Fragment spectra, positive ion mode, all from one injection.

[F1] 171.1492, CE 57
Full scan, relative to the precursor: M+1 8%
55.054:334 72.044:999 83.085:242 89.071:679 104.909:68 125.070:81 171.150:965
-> C9H19N2O+; most likely C9H18N2O as [M+H]+. No structure assigned. Confidence 0.89. It comes off at 9.4 min.
Fragment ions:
- 55.054 C4H7+ loss of C5H12N2O
- 72.044 C3H6NO+ loss of C6H13N
- 83.085 C6H11+ loss of C3H8N2O
- 89.071 C3H9N2O+ loss of C6H10
- 171.150 precursor
Chance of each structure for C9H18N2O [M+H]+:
- 3-Cyclohexyl-1,1-dimethylurea, CN(C)C(=O)NC1CCCCC1 (0.28)
- other (0.72)

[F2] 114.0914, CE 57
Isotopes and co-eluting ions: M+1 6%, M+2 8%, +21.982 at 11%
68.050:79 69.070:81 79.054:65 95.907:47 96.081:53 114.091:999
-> Composition C6H12NO+; not identified further. Confidence 1.00. It comes off at 9.4 min.
Fragment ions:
- 68.050 C4H6N+ loss of C2H6O
- 69.070 C5H9+ loss of CH3NO
- 79.054 C6H7+ loss of H2O + NH3
- 96.081 C6H10N+ loss of H2O
- 114.091 precursor

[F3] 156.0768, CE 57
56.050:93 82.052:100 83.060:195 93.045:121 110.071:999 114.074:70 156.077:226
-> [M+H]+ of histidine (C6H9N3O2); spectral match. c1nc[nH]c1CC(N)C(=O)O. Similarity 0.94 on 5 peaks. It comes off at 9.5 min.
Fragment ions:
- 56.050 C3H6N+ loss of C3H4N2O2
- 83.060 C4H7N2+ loss of C2H3NO2
- 93.045 C5H5N2+ loss of CH5NO2
- 110.071 C5H8N3+ histidine immonium
- 156.077 precursor

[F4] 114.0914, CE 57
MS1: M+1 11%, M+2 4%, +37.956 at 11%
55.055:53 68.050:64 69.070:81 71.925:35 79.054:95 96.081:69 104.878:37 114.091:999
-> Composition C6H12NO+; not identified further. Confidence 1.00. It comes off at 9.4 min.
Fragment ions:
- 55.055 C4H7+ loss of C2H5NO
- 68.050 C4H6N+ loss of C2H6O
- 69.070 C5H9+ loss of CH3NO
- 79.054 C6H7+ loss of H2O + NH3
- 96.081 C6H10N+ loss of H2O
- 114.091 precursor

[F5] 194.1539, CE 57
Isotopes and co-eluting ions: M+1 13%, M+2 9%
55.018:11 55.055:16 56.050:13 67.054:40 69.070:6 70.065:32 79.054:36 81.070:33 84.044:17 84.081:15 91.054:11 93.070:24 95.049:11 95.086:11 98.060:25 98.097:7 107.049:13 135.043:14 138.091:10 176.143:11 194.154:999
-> C12H20NO+; most likely C12H19NO as [M+H]+. No structure assigned. Confidence 0.86. It comes off at 9.5 min.
Fragment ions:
- 55.018 C3H3O+ loss of C9H17N
- 55.055 C4H7+ loss of C8H13NO
- 56.050 C3H6N+ loss of C9H14O
- 67.054 C5H7+ loss of C7H13NO
- 69.070 C5H9+ loss of C7H11NO
- 70.065 C4H8N+ loss of C8H12O
- 79.054 C6H7+ loss of C6H13NO
- 81.070 C6H9+ loss of C6H11NO
- 84.044 C4H6NO+ loss of C8H14
- 84.081 C5H10N+ loss of C7H10O
- 91.054 C7H7+ loss of C5H13NO
- 93.070 C7H9+ loss of C5H11NO
- 95.049 C6H7O+ loss of C6H13N
- 95.086 C7H11+ loss of C5H9NO
- 98.060 C5H8NO+ loss of C7H12
- 98.097 C6H12N+ loss of C6H8O
- 107.049 C7H7O+ loss of C5H13N
- 138.091 C8H12NO+ loss of C4H8
- 176.143 C12H18N+ loss of H2O
- 194.154 precursor
Chance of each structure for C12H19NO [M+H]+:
- 1-azatricyclo[7.3.1.05,13]tridecan-2-one, O=C1CCC2CCCC3CCCN1C32 (0.15)
- 4-methyl-9-azatricyclo[7.3.0.03,5]dodecan-8-one, CC1C2CCC(=O)N3CCCC3CC12 (0.06)
- C=CCC1CCCC(=O)N2CCCC12 (0.05)
- other (0.74)

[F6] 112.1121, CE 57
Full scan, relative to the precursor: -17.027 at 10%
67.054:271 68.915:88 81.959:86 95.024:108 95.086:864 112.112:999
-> Composition C7H14N+; not identified further. Confidence 1.00. It comes off at 9.4 min.
Fragment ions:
- 67.054 C5H7+ loss of C2H7N
- 95.086 C7H11+ loss of NH3
- 112.112 precursor

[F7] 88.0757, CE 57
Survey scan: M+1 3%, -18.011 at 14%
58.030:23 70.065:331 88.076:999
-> Composition C4H10NO+; not identified further. Confidence 1.00. It comes off at 9.4 min.
Fragment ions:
- 58.030 C2H4NO+ loss of C2H6
- 70.065 C4H8N+ loss of H2O
- 88.076 precursor
Chance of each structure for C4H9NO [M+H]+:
- 2-(1-Aziridinyl)ethanol, OCCN1CC1 (0.06)
- 2-aminobut-3-en-2-ol, C=CC(C)(N)O (0.04)
- (1-methylaziridin-2-yl)methanol, CN1CC1CO (0.04)
- other (0.86)

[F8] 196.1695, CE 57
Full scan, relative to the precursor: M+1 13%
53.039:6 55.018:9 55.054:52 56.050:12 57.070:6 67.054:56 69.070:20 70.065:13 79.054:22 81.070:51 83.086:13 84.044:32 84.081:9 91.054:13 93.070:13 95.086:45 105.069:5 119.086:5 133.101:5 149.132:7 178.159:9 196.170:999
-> C12H22NO+; most likely C12H21NO as [M+H]+. No structure assigned. Confidence 0.75. It comes off at 9.4 min.
Fragment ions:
- 53.039 C4H5+ loss of C8H17NO
- 55.018 C3H3O+ loss of C9H19N
- 55.054 C4H7+ loss of C8H15NO
- 56.050 C3H6N+ loss of C9H16O
- 57.070 C4H9+ loss of C8H13NO
- 67.054 C5H7+ loss of C7H15NO
- 69.070 C5H9+ loss of C7H13NO
- 70.065 C4H8N+ loss of C8H14O
- 79.054 C6H7+ loss of C6H15NO
- 81.070 C6H9+ loss of C6H13NO
- 83.086 C6H11+ loss of C6H11NO
- 84.044 C4H6NO+ loss of C8H16
- 84.081 C5H10N+ loss of C7H12O
- 91.054 C7H7+ loss of C5H15NO
- 93.070 C7H9+ loss of C5H13NO
- 95.086 C7H11+ loss of C5H11NO
- 105.069 C8H9+ loss of C4H13NO
- 119.086 C9H11+ loss of C3H11NO
- 133.101 C10H13+ loss of C2H9NO
- 149.132 C11H17+ loss of CH5NO
- 178.159 C12H20N+ loss of H2O
- 196.170 precursor
Chance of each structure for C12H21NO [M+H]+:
- 5-[(E)-oct-1-enyl]pyrrolidin-2-one, CCCCCCC=CC1CCC(=O)N1 (0.17)
- other (0.83)

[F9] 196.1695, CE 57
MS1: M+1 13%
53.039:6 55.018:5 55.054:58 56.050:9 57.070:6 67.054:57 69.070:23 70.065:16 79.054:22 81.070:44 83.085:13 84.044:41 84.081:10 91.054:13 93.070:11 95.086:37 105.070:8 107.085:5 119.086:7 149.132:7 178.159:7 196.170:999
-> C12H22NO+; most likely C12H21NO as [M+H]+. No structure assigned. Confidence 0.75. It comes off at 9.5 min.
Fragment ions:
- 53.039 C4H5+ loss of C8H17NO
- 55.018 C3H3O+ loss of C9H19N
- 55.054 C4H7+ loss of C8H15NO
- 56.050 C3H6N+ loss of C9H16O
- 57.070 C4H9+ loss of C8H13NO
- 67.054 C5H7+ loss of C7H15NO
- 69.070 C5H9+ loss of C7H13NO
- 70.065 C4H8N+ loss of C8H14O
- 79.054 C6H7+ loss of C6H15NO
- 81.070 C6H9+ loss of C6H13NO
- 83.085 C6H11+ loss of C6H11NO
- 84.044 C4H6NO+ loss of C8H16
- 84.081 C5H10N+ loss of C7H12O
- 91.054 C7H7+ loss of C5H15NO
- 93.070 C7H9+ loss of C5H13NO
- 95.086 C7H11+ loss of C5H11NO
- 105.070 C8H9+ loss of C4H13NO
- 107.085 C8H11+ loss of C4H11NO
- 119.086 C9H11+ loss of C3H11NO
- 149.132 C11H17+ loss of CH5NO
- 178.159 C12H20N+ loss of H2O
- 196.170 precursor
Chance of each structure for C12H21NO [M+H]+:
- 5-[(E)-oct-1-enyl]pyrrolidin-2-one, CCCCCCC=CC1CCC(=O)N1 (0.17)
- other (0.83)

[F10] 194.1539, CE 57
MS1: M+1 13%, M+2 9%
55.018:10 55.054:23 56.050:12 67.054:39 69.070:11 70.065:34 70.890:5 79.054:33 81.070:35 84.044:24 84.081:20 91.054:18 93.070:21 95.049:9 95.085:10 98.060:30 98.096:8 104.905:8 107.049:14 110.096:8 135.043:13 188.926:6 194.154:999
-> C12H20NO+; most likely C12H19NO as [M+H]+. No structure assigned. Confidence 0.85. It comes off at 9.4 min.
Fragment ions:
- 55.018 C3H3O+ loss of C9H17N
- 55.054 C4H7+ loss of C8H13NO
- 56.050 C3H6N+ loss of C9H14O
- 67.054 C5H7+ loss of C7H13NO
- 69.070 C5H9+ loss of C7H11NO
- 70.065 C4H8N+ loss of C8H12O
- 79.054 C6H7+ loss of C6H13NO
- 81.070 C6H9+ loss of C6H11NO
- 84.044 C4H6NO+ loss of C8H14
- 84.081 C5H10N+ loss of C7H10O
- 91.054 C7H7+ loss of C5H13NO
- 93.070 C7H9+ loss of C5H11NO
- 95.049 C6H7O+ loss of C6H13N
- 95.085 C7H11+ loss of C5H9NO
- 98.060 C5H8NO+ loss of C7H12
- 98.096 C6H12N+ loss of C6H8O
- 107.049 C7H7O+ loss of C5H13N
- 110.096 C7H12N+ loss of C5H8O
- 194.154 precursor
Chance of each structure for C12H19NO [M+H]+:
- 1-azatricyclo[7.3.1.05,13]tridecan-2-one, O=C1CCC2CCCC3CCCN1C32 (0.15)
- 4-methyl-9-azatricyclo[7.3.0.03,5]dodecan-8-one, CC1C2CCC(=O)N3CCCC3CC12 (0.06)
- C=CCC1CCCC(=O)N2CCCC12 (0.05)
- other (0.74)

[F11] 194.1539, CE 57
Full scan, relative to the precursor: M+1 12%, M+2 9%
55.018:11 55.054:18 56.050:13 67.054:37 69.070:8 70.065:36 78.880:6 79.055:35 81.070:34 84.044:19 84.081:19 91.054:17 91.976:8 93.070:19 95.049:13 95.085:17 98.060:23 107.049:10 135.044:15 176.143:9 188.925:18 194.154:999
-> C12H20NO+; most likely C12H19NO as [M+H]+. No structure assigned. Confidence 0.85. It comes off at 9.4 min.
Fragment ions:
- 55.018 C3H3O+ loss of C9H17N
- 55.054 C4H7+ loss of C8H13NO
- 56.050 C3H6N+ loss of C9H14O
- 67.054 C5H7+ loss of C7H13NO
- 69.070 C5H9+ loss of C7H11NO
- 70.065 C4H8N+ loss of C8H12O
- 79.055 C6H7+ loss of C6H13NO
- 81.070 C6H9+ loss of C6H11NO
- 84.044 C4H6NO+ loss of C8H14
- 84.081 C5H10N+ loss of C7H10O
- 91.054 C7H7+ loss of C5H13NO
- 93.070 C7H9+ loss of C5H11NO
- 95.049 C6H7O+ loss of C6H13N
- 95.085 C7H11+ loss of C5H9NO
- 98.060 C5H8NO+ loss of C7H12
- 107.049 C7H7O+ loss of C5H13N
- 176.143 C12H18N+ loss of H2O
- 194.154 precursor
Chance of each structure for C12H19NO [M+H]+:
- 1-azatricyclo[7.3.1.05,13]tridecan-2-one, O=C1CCC2CCCC3CCCN1C32 (0.15)
- 4-methyl-9-azatricyclo[7.3.0.03,5]dodecan-8-one, CC1C2CCC(=O)N3CCCC3CC12 (0.06)
- C=CCC1CCCC(=O)N2CCCC12 (0.05)
- other (0.74)

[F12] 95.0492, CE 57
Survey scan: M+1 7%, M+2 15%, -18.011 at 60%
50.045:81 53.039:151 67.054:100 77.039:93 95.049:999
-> Composition C6H7O+; not identified further. Possibly formed in the source. Confidence 0.99. It comes off at 9.4 min.
Fragment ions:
- 53.039 C4H5+ loss of C2H2O
- 67.054 C5H7+ loss of CO
- 77.039 C6H5+ loss of H2O
- 95.049 precursor

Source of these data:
MS platform: Thermo Q Exactive HF hybrid Orbitrap
Run type: blank
Title: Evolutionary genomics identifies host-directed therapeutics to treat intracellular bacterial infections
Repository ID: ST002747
